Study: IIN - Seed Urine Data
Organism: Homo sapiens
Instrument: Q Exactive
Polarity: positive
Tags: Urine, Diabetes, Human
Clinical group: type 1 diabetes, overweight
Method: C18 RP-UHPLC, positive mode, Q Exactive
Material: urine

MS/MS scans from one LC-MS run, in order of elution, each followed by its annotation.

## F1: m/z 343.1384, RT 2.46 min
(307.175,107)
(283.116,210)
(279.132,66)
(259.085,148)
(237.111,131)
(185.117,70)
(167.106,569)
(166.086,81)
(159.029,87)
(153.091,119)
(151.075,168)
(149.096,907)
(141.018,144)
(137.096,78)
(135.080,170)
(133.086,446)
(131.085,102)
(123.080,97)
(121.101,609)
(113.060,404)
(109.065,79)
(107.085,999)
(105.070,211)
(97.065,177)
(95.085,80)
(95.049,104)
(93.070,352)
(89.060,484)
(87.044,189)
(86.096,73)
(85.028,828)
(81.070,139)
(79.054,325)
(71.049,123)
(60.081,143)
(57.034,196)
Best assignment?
Composition C16H23O8+; not identified further.
Assigned peaks: 185.117 C10H17O3+; 167.106 C10H15O2+; 159.029 C6H7O5+; 153.091 C9H13O2+; 151.075 C9H11O2+; 149.096 C10H13O+; 141.018 C6H5O4+; 137.096 C9H13O+; 135.080 C9H11O+; 133.086 C6H13O3+; 131.085 C10H11+; 123.080 C8H11O+; 121.101 C9H13+; 113.060 C6H9O2+; 109.065 C7H9O+; 107.085 C8H11+; 105.070 C8H9+; 97.065 C6H9O+; 95.085 C7H11+; 95.049 C6H7O+; 93.070 C7H9+; 89.060 C4H9O2+; 87.044 C4H7O2+; 85.028 C4H5O2+; 81.070 C6H9+; 79.054 C6H7+; 71.049 C4H7O+; 57.034 C3H5O+

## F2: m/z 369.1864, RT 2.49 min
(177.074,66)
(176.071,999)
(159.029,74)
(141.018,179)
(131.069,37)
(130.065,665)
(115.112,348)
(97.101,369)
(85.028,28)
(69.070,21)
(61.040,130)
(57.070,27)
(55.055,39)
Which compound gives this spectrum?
Composition C14H29N2O9+; not identified further. This ion alone may not settle the call.
Assigned peaks: 176.071 C10H10NO2+; 159.029 C6H7O5+; 141.018 C6H5O4+; 130.065 C9H8N+; 115.112 C7H15O+; 97.101 C7H13+

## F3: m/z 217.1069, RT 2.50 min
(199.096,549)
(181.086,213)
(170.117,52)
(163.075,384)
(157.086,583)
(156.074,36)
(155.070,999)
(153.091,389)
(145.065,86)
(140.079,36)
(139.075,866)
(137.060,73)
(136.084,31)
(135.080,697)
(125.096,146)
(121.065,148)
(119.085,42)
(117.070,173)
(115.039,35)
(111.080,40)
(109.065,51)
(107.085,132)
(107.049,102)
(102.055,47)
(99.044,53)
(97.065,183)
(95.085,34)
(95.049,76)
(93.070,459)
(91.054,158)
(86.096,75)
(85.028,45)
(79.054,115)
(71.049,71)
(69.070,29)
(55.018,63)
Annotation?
Composition C10H17O5+; not identified further.
Assigned peaks: 199.096 C10H15O4+ loss of H2O; 181.086 C10H13O3+ loss of 2 H2O; 163.075 C10H11O2+ loss of 3 H2O; 157.086 C8H13O3+ loss of C2H4O2; 155.070 C8H11O3+ loss of C2H6O2; 153.091 C9H13O2+ loss of CH2O2 + H2O; 145.065 C10H9O+ loss of H8O4; 139.075 C8H11O2+ loss of C2H6O3; 137.060 C8H9O2+ loss of C2H8O3; 135.080 C9H11O+ loss of CH6O4; 125.096 C8H13O+ loss of C2H4O4; 121.065 C8H9O+ loss of C2H8O4; 119.085 C9H11+ loss of CH6O5; 117.070 C9H9+; 111.080 C7H11O+; 109.065 C7H9O+; 107.085 C8H11+; 107.049 C7H7O+; 99.044 C5H7O2+; 97.065 C6H9O+; 95.049 C6H7O+; 93.070 C7H9+; 91.054 C7H7+; 85.028 C4H5O2+; 79.054 C6H7+; 71.049 C4H7O+; 55.018 C3H3O+

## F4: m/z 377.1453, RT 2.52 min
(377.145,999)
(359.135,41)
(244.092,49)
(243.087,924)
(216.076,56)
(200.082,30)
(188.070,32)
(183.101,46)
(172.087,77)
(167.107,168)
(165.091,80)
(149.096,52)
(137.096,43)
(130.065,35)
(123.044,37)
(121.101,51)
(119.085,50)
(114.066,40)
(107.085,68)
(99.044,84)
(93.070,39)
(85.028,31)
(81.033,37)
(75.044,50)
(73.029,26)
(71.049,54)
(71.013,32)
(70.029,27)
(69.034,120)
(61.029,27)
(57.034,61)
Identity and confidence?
Tentative: Riboflavin (C17H20N4O6, [M+H]+), Cc1cc2nc3c(O)nc(=O)nc-3n(CC(O)C(O)C(O)CO)c2cc1C, or a close isomer.
Assigned peaks: 377.145 precursor; 359.135 C17H19N4O5+ loss of H2O; 243.087 C12H11N4O2+; 216.076 C11H10N3O2+; 200.082 C11H10N3O+; 172.087 C10H10N3+; 99.044 C5H7O2+; 81.033 C5H5O+; 75.044 C3H7O2+; 73.029 C3H5O2+; 71.049 C4H7O+; 71.013 C3H3O2+; 69.034 C4H5O+; 61.029 C2H5O2+; 57.034 C3H5O+

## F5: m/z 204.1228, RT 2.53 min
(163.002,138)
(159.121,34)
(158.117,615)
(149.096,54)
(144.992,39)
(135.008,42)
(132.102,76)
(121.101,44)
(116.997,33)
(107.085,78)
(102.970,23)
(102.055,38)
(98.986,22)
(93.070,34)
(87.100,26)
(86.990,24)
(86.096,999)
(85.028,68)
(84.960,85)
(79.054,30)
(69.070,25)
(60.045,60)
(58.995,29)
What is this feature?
Composition C9H18NO4+; not identified further. Class: Carboxylic acids and derivatives.
Assigned peaks: 158.117 C8H16NO2+ loss of CH2O2; 132.102 C6H14NO2+ loss of C3H4O2; 107.085 C8H11+ loss of CH7NO4; 86.096 C5H12N+; 85.028 C4H5O2+; 60.045 C2H6NO+

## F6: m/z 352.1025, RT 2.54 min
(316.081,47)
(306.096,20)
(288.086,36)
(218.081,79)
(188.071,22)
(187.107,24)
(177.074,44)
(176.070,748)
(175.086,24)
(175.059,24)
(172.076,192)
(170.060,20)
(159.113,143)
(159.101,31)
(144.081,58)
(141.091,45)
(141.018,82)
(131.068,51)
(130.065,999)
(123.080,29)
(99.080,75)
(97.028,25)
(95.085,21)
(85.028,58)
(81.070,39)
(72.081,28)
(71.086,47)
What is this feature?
C16H18NO8+; most likely C16H17NO8 as [M+H]+. No structure assigned.
Possible structures for C16H17NO8 [M+H]+ (probability): O=C(O)Cc1cn(C2OC(C(=O)O)C(O)C(O)C2O)c2ccccc12 (in silico), p=0.19; Indolylacetylglucuronide, O=C(Cc1c[nH]c2ccccc12)OC1OC(C(=O)O)C(O)C(O)C1O, p=0.04; something else, p=0.77
Assigned peaks: 316.081 C16H14NO6+ loss of 2 H2O; 218.081 C12H12NO3+; 176.070 C10H10NO2+; 172.076 C11H10NO+; 144.081 C10H10N+; 141.091 C8H13O2+; 141.018 C6H5O4+; 130.065 C9H8N+; 99.080 C6H11O+; 85.028 C4H5O2+; 71.086 C5H11+

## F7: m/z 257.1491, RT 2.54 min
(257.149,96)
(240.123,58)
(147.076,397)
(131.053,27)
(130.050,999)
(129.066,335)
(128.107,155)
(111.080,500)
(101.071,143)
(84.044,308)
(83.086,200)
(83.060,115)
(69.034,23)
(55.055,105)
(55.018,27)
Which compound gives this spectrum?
Composition C12H21N2O4+; not identified further. Class: Carboxylic acids and derivatives.
Assigned peaks: 257.149 precursor; 240.123 C12H18NO4+ loss of NH3; 147.076 C5H11N2O3+; 130.050 C5H8NO3+; 129.066 C5H9N2O2+; 128.107 C7H14NO+; 111.080 C7H11O+; 101.071 C4H9N2O+; 84.044 C4H6NO+; 83.086 C6H11+; 83.060 C4H7N2+; 55.055 C4H7+

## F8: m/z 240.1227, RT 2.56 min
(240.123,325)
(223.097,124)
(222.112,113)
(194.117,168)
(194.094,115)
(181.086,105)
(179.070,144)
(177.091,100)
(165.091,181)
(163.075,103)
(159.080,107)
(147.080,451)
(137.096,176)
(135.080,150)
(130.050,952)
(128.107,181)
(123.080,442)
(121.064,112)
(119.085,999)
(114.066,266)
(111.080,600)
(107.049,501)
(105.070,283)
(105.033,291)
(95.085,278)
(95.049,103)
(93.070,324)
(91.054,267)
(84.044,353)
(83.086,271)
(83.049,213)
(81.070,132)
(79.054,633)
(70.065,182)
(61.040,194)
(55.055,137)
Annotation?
Composition C12H18NO4+; not identified further. Class: Carboxylic acids and derivatives.
Assigned peaks: 240.123 precursor; 223.097 C12H15O4+ loss of NH3; 222.112 C12H16NO3+ loss of H2O; 194.117 C11H16NO2+ loss of CH2O2; 194.094 C11H14O3+•; 181.086 C10H13O3+ loss of C2H5NO; 179.070 C10H11O3+ loss of C2H7NO; 177.091 C11H13O2+ loss of CH5NO2; 165.091 C10H13O2+ loss of C2H5NO2; 163.075 C10H11O2+ loss of C2H7NO2; 159.080 C11H11O+ loss of CH7NO3; 147.080 C10H11O+ loss of C2H7NO3; 137.096 C9H13O+; 135.080 C9H11O+; 130.050 C5H8NO3+; 128.107 C7H14NO+; 123.080 C8H11O+; 121.064 C8H9O+; 119.085 C9H11+; 111.080 C7H11O+; 107.049 C7H7O+; 105.070 C8H9+; 105.033 C7H5O+; 95.085 C7H11+; 95.049 C6H7O+; 93.070 C7H9+; 91.054 C7H7+; 84.044 C4H6NO+; 83.086 C6H11+; 83.049 C5H7O+; 81.070 C6H9+; 79.054 C6H7+; 70.065 C4H8N+; 55.055 C4H7+

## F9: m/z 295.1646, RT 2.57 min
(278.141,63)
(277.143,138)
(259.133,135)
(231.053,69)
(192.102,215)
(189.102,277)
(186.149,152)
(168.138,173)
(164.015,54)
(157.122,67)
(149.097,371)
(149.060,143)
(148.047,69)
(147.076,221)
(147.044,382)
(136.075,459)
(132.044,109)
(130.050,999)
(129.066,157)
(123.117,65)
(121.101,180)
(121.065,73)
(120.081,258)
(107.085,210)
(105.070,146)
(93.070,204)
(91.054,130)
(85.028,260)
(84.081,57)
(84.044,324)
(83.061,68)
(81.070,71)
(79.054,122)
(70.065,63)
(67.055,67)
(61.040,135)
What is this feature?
Ion formula probably C15H23N2O4+. This ion alone may not settle the call.
Assigned peaks: 192.102 C11H14NO2+; 189.102 C11H13N2O+; 186.149 C10H20NO2+; 168.138 C10H18NO+; 157.122 C9H17O2+; 149.097 C10H13O+; 149.060 C9H9O2+; 147.076 C5H11N2O3+; 147.044 C9H7O2+; 136.075 C8H10NO+; 132.044 C8H6NO+; 130.050 C5H8NO3+; 129.066 C5H9N2O2+; 123.117 C9H15+; 121.101 C9H13+; 121.065 C8H9O+; 120.081 C8H10N+; 107.085 C8H11+; 105.070 C8H9+; 93.070 C7H9+; 91.054 C7H7+; 85.028 C4H5O2+; 84.081 C5H10N+; 84.044 C4H6NO+; 83.061 C4H7N2+; 81.070 C6H9+; 79.054 C6H7+; 70.065 C4H8N+; 67.055 C5H7+

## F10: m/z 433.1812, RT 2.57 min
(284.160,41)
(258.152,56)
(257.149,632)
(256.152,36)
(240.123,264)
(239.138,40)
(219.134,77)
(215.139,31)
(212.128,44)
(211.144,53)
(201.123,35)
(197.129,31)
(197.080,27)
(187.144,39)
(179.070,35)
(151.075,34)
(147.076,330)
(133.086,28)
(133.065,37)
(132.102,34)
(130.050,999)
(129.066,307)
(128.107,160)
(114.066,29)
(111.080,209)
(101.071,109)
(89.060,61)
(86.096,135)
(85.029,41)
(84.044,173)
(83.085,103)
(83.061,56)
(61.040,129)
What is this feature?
C18H29N2O10+; most likely C18H28N2O10 as [M+H]+. No structure assigned.
Assigned peaks: 257.149 C12H21N2O4+; 240.123 C12H18NO4+; 219.134 C9H19N2O4+; 212.128 C11H18NO3+; 211.144 C11H19N2O2+; 147.076 C5H11N2O3+; 130.050 C5H8NO3+; 129.066 C5H9N2O2+; 128.107 C7H14NO+; 111.080 C7H11O+; 101.071 C4H9N2O+; 89.060 C4H9O2+; 86.096 C5H12N+; 85.029 C4H5O2+; 84.044 C4H6NO+; 83.085 C6H11+; 83.061 C4H7N2+

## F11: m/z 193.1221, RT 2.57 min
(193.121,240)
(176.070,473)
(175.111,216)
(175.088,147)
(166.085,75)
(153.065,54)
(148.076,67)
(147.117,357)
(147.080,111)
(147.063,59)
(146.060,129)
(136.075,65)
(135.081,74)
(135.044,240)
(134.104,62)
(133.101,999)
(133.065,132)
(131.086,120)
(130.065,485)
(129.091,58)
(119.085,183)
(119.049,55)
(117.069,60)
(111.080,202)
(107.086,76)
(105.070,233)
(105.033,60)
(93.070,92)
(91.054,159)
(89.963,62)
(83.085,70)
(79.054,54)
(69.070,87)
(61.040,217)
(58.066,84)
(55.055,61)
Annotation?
Composition C12H17O2+; not identified further.
Possible structures for C12H18O3 [M+H-H2O]+ (probability): Jasmonic acid, CCC=CCC1C(=O)CCC1CC(=O)O, p=0.35; something else, p=0.65
Assigned peaks: 193.121 precursor; 175.111 C12H15O+ loss of H2O; 147.117 C11H15+ loss of CH2O2; 147.080 C10H11O+ loss of C2H6O; 135.081 C9H11O+ loss of C3H6O; 135.044 C8H7O2+ loss of C4H10; 133.101 C10H13+ loss of C2H4O2; 133.065 C9H9O+ loss of C3H8O; 131.086 C10H11+ loss of C2H6O2; 129.091 C7H13O2+ loss of C5H4; 119.085 C9H11+ loss of C3H6O2; 119.049 C8H7O+ loss of C4H10O; 117.069 C9H9+ loss of C3H8O2; 111.080 C7H11O+ loss of C5H6O; 107.086 C8H11+ loss of C4H6O2; 105.070 C8H9+ loss of C4H8O2; 105.033 C7H5O+ loss of C5H12O; 93.070 C7H9+; 91.054 C7H7+; 83.085 C6H11+; 79.054 C6H7+; 69.070 C5H9+; 55.055 C4H7+

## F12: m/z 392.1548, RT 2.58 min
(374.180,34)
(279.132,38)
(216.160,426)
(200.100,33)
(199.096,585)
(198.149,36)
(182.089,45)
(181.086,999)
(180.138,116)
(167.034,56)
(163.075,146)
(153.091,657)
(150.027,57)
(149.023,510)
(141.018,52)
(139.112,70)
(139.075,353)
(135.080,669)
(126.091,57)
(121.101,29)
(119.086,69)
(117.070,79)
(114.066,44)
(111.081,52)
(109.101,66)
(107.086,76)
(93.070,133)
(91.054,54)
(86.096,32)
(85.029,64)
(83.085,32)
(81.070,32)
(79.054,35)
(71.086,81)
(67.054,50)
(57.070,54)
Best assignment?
Composition C16H26NO10+; not identified further.
Assigned peaks: 216.160 C11H22NO3+; 199.096 C10H15O4+; 181.086 C10H13O3+; 180.138 C11H18NO+; 167.034 C8H7O4+; 163.075 C10H11O2+; 153.091 C9H13O2+; 149.023 C8H5O3+; 141.018 C6H5O4+; 139.112 C9H15O+; 139.075 C8H11O2+; 135.080 C9H11O+; 119.086 C9H11+; 117.070 C9H9+; 111.081 C7H11O+; 109.101 C8H13+; 107.086 C8H11+; 93.070 C7H9+; 91.054 C7H7+; 85.029 C4H5O2+; 71.086 C5H11+; 67.054 C5H7+; 57.070 C4H9+
